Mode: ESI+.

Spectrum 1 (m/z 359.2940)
55.0546 (5), 67.0544 (13, C5H7+), 69.0700 (8, C5H9+), 79.0544 (9, C6H7+), 81.0699 (42, C6H9+), 83.0856 (8, C6H11+), 93.0697 (30, C7H9+), 95.0854 (59, C7H11+), 105.0699 (9, C8H9+), 107.0854 (39, C8H11+), 109.1010 (43, C8H13+), 119.0855 (10, C9H11+), 121.1010 (100, C9H13+), 123.1165 (17, C9H15+), 133.1009 (11, C10H13+), 135.1167 (67, C10H15+), 145.1011 (8, C11H13+), 147.1168 (12, C11H15+), 149.1324 (42, C11H17+), 153.0909 (9, C9H13O2+), 161.1325 (13, C12H17+ loss of C12H22O2), 163.1482 (28, C12H19+ loss of C12H20O2), 167.1068 (8, C10H15O2+ loss of C14H24), 173.1325 (9, C13H17+ loss of C11H22O2), 177.1273 (10, C12H17O+ loss of C12H22O), 177.1637 (9, C13H21+ loss of C11H18O2), 181.1219 (12, C11H17O2+ loss of C13H22), 187.1482 (11, C14H19+ loss of C10H20O2), 189.1635 (12, C14H21+ loss of C10H18O2), 195.1378 (18, C12H19O2+ loss of C12H20), 233.1530 (10), 235.1687 (5), 249.1844 (7, C16H25O2+ loss of C8H14), 317.2080 (10), 341.2475 (7), 359.2947 (55, C24H39O2+ precursor)
Annotation: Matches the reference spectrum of Lithocholic acid. Formula C24H40O3, ion [M+H-H2O]+, structure CC12CCC3C(CCC4CC(O)CCC43C)C1CCC2C(C)CCC(=O)O. RT = 397 s

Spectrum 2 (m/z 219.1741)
56.0387 (5), 57.0704 (11, C4H9+ loss of C11H14O), 81.0698 (7, C6H9+ loss of C9H14O), 93.0696 (25, C7H9+ loss of C8H14O), 94.9873 (5), 95.0854 (24, C7H11+ loss of C8H12O), 107.0852 (21, C8H11+ loss of C7H12O), 119.0853 (24, C9H11+ loss of C6H12O), 121.1010 (13, C9H13+ loss of C6H10O), 123.0803 (7, C8H11O+ loss of C7H12), 131.0856 (7, C10H11+ loss of C5H12O), 133.1014 (6, C10H13+ loss of C5H10O), 135.1167 (12, C10H15+ loss of C5H8O), 145.1011 (22, C11H13+ loss of C4H10O), 159.1170 (27, C12H15+ loss of C3H8O), 161.1323 (22, C12H17+ loss of C3H6O), 163.1118 (7, C11H15O+ loss of C4H8), 163.1477 (7, C12H19+ loss of C3H4O), 173.1326 (9, C13H17+ loss of C2H6O), 175.1483 (8, C13H19+ loss of C2H4O), 176.9891 (6), 201.1640 (52, C15H21+ loss of H2O), 219.1743 (100, C15H23O+ precursor)
Annotation: Ion formula C15H23O+; adduct and structure open. RT = 401 s

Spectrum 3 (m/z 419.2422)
67.0546 (7, C5H7+), 69.0701 (20, C5H9+), 81.0700 (38, C6H9+), 83.0855 (11, C6H11+), 93.0698 (10, C7H9+), 95.0853 (25, C7H11+), 97.0645 (7, C6H9O+), 99.0803 (30, C6H11O+), 105.0696 (10, C8H9+), 107.0853 (21, C8H11+), 109.1010 (30, C8H13+), 113.0959 (9, C7H13O+), 119.0854 (8, C9H11+), 121.1011 (29, C9H13+), 123.1166 (18, C9H15+), 133.1010 (24, C10H13+), 135.1167 (17, C10H15+), 147.1168 (10, C11H15+), 149.1324 (17, C11H17+), 161.1326 (22, C12H17+), 171.1160 (6, C13H15+), 173.1329 (6, C13H17+), 175.1484 (8, C13H19+), 181.0862 (6, C10H13O3+), 187.1472 (7, C14H19+), 197.0804 (100, C10H13O4+), 201.1641 (6, C15H21+), 235.0977 (6), 241.1935 (6), 255.2107 (23, C19H27+ loss of C5H8O6), 257.2261 (29, C19H29+ loss of C5H6O6), 273.2203 (20, C19H29O+ loss of C5H6O5), 285.2565 (6, C21H33+ loss of C3H2O6), 383.3307 (9), 401.2308 (7, C24H33O5+ loss of H2O), 401.3405 (27)
Annotation: Ion formula C24H35O6+; adduct and structure open. RT = 402 s

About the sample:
Organism or sample type: Mus musculus
Acquired on: Q Exactive
Run details: material: stool; sleep: ad libitum; extract: methanol-water (1:1); treatment: BBS (control); latitude and longitude as deposited: 42.06 N, 87.67 W; time: post stress; strain: C57BL/6N; method: C18 reverse phase, positive mode, Q Exactive
Study: ONR Primary - Stool
Tags: sleep, GNPS, ONR, Stool, Metabolomics
